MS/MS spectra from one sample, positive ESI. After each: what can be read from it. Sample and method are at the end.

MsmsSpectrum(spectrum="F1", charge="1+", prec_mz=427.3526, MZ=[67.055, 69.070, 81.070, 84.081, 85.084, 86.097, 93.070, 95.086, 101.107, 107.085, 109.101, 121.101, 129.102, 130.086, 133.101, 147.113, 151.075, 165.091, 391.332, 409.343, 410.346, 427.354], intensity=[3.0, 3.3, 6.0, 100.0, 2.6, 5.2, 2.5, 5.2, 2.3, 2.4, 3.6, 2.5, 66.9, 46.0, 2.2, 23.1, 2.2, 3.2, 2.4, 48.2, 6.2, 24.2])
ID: Peaks explained: 129.102 C6H13N2O+, 84.081 C5H10N+. Level 3: related to the [M+H]+ ion of 3-hydroxytetradecanoyl lysine, CCCCCCCCCCCC(O)CC(=O)NC(CCCCN)C(=O)O, with +C4H6 (+54.0470 Da). That gives C24H46N2O4 ([M+H]+). Treat the relationship as a lead only. Elutes at 325 s.

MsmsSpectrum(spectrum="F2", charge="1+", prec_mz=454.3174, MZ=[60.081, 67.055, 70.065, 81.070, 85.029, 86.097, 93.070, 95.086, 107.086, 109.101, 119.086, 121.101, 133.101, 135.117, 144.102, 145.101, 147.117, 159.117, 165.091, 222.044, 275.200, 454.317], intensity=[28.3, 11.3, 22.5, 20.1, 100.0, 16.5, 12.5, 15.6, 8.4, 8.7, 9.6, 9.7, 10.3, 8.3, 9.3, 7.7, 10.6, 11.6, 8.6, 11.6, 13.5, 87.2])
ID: Fragments are those of a acylcarnitine. Mass fits CAR 18:3;O2, C25H43NO6, as [M+H]+. Elutes at 326 s.

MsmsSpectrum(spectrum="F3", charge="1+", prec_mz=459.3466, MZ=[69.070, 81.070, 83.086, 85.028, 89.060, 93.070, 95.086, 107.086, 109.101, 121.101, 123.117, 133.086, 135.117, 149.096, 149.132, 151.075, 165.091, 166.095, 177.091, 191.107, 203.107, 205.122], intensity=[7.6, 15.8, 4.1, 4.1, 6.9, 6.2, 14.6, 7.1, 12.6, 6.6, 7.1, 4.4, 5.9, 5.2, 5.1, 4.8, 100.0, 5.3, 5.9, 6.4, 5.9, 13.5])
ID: Peaks explained: 205.122 C13H17O2+, 165.091 C10H13O2+, 95.086 C7H11+, 81.070 C6H9+. Ion formula C29H47O4+; adduct and structure open. Estimated probability 1.00. Elutes at 336 s.

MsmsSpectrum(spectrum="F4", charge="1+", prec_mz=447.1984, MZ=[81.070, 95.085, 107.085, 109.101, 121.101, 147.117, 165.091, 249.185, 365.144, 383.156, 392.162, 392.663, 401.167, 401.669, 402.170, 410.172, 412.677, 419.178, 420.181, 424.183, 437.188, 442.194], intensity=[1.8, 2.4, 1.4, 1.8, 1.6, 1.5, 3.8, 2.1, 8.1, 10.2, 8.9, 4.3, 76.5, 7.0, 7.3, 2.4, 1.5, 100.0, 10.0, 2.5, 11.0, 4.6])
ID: Not annotated. Elutes at 337 s.

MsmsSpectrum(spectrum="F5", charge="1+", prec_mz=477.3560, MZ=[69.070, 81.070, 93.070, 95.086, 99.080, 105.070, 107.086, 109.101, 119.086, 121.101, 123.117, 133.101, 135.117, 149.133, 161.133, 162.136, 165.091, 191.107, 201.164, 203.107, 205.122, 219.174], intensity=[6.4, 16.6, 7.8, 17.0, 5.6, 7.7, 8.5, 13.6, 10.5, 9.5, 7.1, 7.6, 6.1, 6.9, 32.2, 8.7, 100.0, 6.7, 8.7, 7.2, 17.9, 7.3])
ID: Ion formula C29H49O5+; adduct and structure open. Estimated probability 0.99. Elutes at 340 s.

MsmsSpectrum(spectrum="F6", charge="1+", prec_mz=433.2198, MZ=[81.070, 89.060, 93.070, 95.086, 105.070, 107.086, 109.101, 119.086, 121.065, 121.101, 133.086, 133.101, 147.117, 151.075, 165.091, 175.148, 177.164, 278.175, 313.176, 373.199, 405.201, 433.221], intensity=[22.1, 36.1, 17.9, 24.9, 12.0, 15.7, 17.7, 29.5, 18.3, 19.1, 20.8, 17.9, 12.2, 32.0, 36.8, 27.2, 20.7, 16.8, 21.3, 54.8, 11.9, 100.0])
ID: Likely formula C22H34O7 ([M+Na]+, ion C22H34NaO7+). Estimated probability 0.95. Elutes at 342 s.

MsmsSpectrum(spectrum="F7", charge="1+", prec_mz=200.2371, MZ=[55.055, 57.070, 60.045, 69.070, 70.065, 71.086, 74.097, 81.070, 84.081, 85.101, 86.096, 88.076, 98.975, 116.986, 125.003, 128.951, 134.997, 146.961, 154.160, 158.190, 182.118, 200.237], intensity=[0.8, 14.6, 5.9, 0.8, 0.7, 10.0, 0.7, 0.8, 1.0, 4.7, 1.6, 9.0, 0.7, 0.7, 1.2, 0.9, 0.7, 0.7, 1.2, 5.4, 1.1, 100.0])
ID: Peaks explained: 158.190 C10H24N+, 85.101 C6H13+, 71.086 C5H11+, 57.070 C4H9+. Ion formula C13H30N+; adduct and structure open. Estimated probability 1.00. Elutes at 346 s.

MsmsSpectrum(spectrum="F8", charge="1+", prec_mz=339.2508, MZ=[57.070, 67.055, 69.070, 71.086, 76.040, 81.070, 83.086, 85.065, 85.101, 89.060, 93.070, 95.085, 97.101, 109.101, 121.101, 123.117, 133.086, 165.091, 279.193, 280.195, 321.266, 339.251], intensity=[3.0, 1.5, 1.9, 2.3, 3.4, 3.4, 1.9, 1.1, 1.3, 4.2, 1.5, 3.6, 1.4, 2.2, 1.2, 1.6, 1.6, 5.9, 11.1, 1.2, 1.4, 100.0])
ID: Likely formula C18H36O4 ([M+Na]+, ion C18H36NaO4+). Estimated probability 0.92. Elutes at 346 s.

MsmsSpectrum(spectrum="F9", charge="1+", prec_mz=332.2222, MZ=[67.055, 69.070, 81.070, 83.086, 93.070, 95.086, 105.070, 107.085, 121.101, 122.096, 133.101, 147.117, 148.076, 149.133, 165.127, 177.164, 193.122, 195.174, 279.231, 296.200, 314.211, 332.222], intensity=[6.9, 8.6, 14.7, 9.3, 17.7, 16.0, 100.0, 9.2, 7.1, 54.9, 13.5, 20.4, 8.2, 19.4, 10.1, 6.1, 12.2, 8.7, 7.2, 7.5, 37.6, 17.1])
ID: Level 3: related to FA 11:1;O amide of phenethylamine, with +CO (+27.9949 Da). Likely C20H29NO3, observed as [M+H]+. The link is tentative. Elutes at 348 s.

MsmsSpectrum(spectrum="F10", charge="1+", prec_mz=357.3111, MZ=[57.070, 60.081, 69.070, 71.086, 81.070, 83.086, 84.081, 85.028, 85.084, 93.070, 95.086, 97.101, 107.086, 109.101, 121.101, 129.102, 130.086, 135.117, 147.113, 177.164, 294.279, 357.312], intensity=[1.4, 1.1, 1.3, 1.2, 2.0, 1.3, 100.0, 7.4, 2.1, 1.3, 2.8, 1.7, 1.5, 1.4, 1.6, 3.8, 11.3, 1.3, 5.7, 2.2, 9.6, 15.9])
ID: Likely formula C20H40N2O3 ([M+H]+, ion C20H41N2O3+). Estimated probability 0.75. Elutes at 351 s.
Ranked candidates for C20H40N2O3 [M+H]+: N6-myristoyl lysine, CCCCCCCCCCCCCC(=O)NCCCCC(N)C(=O)O (0.21) | Lys-C14:0, CCCCCCCCCCCCCC(=O)NC(CCCCN)C(=O)O (0.05) | not listed (0.74)

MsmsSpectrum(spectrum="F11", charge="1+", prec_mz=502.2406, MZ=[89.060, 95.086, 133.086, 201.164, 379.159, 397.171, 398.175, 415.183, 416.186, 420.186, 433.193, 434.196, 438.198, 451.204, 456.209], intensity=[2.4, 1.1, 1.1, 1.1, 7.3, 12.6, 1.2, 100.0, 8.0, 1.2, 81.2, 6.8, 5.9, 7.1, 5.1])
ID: No annotation. Elutes at 363 s.

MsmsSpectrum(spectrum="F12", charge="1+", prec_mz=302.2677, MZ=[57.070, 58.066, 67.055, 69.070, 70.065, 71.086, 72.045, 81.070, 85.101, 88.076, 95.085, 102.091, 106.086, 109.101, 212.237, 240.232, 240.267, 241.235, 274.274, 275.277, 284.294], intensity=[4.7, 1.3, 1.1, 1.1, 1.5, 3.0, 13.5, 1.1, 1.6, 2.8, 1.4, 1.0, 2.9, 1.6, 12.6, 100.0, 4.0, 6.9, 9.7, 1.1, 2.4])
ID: Likely formula C17H35NO3 ([M+H]+, ion C17H36NO3+). Estimated probability 0.91. Elutes at 377 s.

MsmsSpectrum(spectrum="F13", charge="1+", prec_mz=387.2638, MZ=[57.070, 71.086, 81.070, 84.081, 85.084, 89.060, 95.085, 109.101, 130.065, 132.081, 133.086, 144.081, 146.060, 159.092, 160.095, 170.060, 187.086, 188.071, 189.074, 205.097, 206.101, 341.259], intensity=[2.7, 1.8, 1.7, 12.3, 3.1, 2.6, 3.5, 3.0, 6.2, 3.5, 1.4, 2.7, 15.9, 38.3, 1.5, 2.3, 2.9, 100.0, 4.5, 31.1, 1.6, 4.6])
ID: Main product ions: 188.071 C11H10NO2+, 159.092 C10H11N2+. Neutral formula C23H34N2O3 ([M+H]+); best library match N-Lauroyl Tryptophan, SMILES CCCCCCCCCCCC(=O)NC(Cc1c[nH]c2ccccc12)C(=O)O. Chain, branch and double-bond positions are not determined. Elutes at 393 s.

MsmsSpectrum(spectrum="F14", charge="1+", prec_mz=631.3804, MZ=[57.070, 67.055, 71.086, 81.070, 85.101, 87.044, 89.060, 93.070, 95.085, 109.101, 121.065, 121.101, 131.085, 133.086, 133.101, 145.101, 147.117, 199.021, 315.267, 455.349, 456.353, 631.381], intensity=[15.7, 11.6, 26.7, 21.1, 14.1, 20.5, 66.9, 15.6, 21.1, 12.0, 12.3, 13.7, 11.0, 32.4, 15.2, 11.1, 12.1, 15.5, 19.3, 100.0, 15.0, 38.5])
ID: Assigned ions: 455.349 C28H48NaO3+, 81.070 C6H9+, 71.086 C5H11+. Likely formula C34H56O9 ([M+Na]+, ion C34H56NaO9+). Estimated probability 0.94. Elutes at 411 s.

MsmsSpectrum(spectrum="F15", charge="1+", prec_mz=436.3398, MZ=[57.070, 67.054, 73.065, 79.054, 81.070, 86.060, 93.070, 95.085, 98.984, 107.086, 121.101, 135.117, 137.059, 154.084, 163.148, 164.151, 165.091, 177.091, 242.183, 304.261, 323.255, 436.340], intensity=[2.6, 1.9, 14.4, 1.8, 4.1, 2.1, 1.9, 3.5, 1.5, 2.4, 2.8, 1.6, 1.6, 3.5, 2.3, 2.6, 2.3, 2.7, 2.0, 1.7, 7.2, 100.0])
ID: Likely formula C24H47NO4 ([M+Na]+, ion C24H47NNaO4+). Likely class: Carboxylic acids and derivatives. Estimated probability 0.97. Elutes at 415 s.

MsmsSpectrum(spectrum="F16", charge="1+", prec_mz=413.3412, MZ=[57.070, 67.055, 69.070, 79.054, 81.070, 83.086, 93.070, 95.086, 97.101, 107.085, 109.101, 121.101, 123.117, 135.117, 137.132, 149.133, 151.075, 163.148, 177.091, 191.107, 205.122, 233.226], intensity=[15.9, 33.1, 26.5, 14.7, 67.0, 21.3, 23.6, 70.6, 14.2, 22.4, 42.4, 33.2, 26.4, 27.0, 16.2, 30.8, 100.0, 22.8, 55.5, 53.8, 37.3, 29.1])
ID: Peaks explained: 191.107 C12H15O2+, 177.091 C11H13O2+, 151.075 C9H11O2+, 109.101 C8H13+, 95.086 C7H11+, 81.070 C6H9+. Ion formula probably C28H45O2+. Estimated probability 0.83. Elutes at 430 s.

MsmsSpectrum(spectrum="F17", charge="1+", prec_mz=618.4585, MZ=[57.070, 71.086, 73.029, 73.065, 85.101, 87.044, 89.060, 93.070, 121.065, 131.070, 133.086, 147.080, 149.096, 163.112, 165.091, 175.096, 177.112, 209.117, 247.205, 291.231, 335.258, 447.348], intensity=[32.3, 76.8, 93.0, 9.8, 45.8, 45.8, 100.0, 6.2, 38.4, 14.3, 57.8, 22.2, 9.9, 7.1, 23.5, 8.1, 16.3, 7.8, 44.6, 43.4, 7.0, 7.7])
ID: Likely formula C33H60O9 ([M+NH4]+, ion C33H64NO9+). Estimated probability 0.94. Elutes at 430 s.

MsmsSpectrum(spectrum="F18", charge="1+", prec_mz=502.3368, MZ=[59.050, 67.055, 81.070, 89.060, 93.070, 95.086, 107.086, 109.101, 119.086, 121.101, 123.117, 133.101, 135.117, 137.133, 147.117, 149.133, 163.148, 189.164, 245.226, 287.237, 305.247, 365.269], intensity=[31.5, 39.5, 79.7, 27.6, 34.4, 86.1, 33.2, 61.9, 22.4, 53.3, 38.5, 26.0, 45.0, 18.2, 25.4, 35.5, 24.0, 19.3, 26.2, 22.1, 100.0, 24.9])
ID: Likely formula C26H44O8 ([M+NH4]+, ion C26H48NO8+). Estimated probability 0.96. Elutes at 431 s.

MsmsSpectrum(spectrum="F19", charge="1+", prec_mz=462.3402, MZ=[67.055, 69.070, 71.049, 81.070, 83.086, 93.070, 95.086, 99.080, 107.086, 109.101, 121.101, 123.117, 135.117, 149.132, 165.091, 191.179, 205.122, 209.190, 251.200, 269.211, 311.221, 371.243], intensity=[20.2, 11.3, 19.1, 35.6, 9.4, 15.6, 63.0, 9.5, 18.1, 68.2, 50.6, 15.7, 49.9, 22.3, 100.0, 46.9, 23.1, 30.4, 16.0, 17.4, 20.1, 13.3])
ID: Fragment formulas: 191.179 C14H23+, 165.091 C10H13O2+, 135.117 C10H15+, 121.101 C9H13+, 109.101 C8H13+, 95.086 C7H11+. Likely formula C24H44O7 ([M+NH4]+, ion C24H48NO7+). Estimated probability 0.98. Elutes at 431 s.

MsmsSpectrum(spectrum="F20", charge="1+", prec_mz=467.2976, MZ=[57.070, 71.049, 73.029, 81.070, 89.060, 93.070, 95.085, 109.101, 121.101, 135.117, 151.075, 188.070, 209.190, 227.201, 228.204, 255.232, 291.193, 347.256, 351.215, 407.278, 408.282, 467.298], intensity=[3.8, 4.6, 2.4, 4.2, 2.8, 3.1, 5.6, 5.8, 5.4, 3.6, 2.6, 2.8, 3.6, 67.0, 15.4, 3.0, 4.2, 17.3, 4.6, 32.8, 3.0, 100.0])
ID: Likely formula C24H44O7 ([M+Na]+, ion C24H44NaO7+). Estimated probability 0.96. Elutes at 431 s.

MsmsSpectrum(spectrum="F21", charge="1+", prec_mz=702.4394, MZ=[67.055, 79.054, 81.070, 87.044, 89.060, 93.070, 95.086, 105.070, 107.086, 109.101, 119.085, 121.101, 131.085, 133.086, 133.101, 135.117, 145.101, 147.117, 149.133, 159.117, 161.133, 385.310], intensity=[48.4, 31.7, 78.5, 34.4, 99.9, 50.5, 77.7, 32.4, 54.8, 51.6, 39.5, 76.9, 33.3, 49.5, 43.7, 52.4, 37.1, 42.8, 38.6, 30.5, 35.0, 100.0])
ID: Assigned ions: 385.310 C26H41O2+, 89.060 C4H9O2+, 81.070 C6H9+. C36H64NO12+ fits the precursor and fragments; [M+NH4]+ of C36H60O12. Structure not assigned. Elutes at 453 s.

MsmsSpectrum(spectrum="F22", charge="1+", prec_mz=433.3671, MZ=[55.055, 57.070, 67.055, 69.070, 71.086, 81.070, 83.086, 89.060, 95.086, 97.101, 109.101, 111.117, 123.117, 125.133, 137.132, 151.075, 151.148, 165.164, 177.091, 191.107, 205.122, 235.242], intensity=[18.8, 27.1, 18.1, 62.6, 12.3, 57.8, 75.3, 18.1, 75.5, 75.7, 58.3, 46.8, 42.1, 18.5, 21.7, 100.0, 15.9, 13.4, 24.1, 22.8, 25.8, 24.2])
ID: Likely formula C28H48O3 ([M+H]+, ion C28H49O3+). Estimated probability 0.77. Elutes at 454 s.
Ranked candidates for C28H48O3 [M+H]+: 13'-Hydroxy-gamma-tocopherol, Cc1c(O)cc2c(c1C)OC(C)(CCCC(C)CCCC(C)CCCC(C)CO)CC2 (0.08) | Cc1cc(O)c(C)c2c1OC(C)(CCCC(C)CCCC(C)CCCC(C)CO)CC2 (in silico) (0.03) | not listed (0.89)

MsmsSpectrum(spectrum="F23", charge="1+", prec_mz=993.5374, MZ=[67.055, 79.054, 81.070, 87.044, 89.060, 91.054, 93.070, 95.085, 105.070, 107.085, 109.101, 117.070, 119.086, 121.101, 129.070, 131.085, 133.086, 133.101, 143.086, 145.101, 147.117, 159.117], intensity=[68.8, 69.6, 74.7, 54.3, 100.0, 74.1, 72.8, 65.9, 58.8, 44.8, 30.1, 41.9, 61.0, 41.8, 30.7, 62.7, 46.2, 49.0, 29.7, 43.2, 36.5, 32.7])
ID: Level 4: C52H80O18 | [M+H]+. Elutes at 469 s.

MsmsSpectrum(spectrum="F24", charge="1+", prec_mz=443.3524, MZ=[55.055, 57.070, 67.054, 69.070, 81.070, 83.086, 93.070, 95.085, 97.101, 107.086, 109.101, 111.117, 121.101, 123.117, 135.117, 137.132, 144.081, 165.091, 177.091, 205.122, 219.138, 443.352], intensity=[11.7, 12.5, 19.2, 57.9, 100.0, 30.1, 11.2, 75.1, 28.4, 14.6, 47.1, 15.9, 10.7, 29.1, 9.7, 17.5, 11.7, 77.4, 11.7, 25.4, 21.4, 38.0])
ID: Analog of FA 22:1; mass difference +104.0262, +C7H4O. Likely C29H46O3, observed as [M+H]+. The scaffold is a hypothesis. Elutes at 492 s.

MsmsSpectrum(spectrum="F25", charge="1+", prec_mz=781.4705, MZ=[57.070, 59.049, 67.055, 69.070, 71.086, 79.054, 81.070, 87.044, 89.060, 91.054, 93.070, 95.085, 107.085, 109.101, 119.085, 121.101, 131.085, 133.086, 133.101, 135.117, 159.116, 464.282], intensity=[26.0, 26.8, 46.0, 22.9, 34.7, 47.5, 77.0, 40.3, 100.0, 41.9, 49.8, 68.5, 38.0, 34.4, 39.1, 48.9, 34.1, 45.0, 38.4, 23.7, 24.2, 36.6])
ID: Level 4: C42H69O13+. Elutes at 494 s.

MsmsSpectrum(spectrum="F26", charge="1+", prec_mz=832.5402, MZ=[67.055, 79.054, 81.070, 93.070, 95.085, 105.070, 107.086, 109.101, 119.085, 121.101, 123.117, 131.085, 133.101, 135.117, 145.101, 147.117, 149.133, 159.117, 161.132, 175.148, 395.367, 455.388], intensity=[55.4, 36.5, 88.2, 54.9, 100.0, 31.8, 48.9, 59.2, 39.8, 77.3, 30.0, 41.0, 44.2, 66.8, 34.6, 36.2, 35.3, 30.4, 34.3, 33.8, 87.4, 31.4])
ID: Fragment formulas: 135.117 C10H15+, 121.101 C9H13+, 109.101 C8H13+, 95.085 C7H11+, 81.070 C6H9+, 67.055 C5H7+. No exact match. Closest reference: 26-(Hexopyranosyloxy)-1,21-dihydroxy-9,19-cyclolanost-24-en-3-yl hexopyranoside, CC(=CCCC(CO)C1CCC2(C)C3CCC4C(C)(C)C(OC5OC(CO)C(O)C(O)C5O)CC(O)C45CC35CCC12C)COC1OC(CO)C(O)C(O)C1O ([M+NH4]+ 816.5104), shifted by +16.0313 (+CH4). That gives C43H74O14 ([M+NH4]+). The link is tentative. Elutes at 495 s.

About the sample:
Species: Homo sapiens
Acquired on: Q Exactive
Study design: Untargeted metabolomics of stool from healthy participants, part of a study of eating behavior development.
Extract: ethanol-water (9:1)
Clinical group: healthy
Material: stool
Method: C18 RP-UHPLC, Q Exactive, positive mode
Title: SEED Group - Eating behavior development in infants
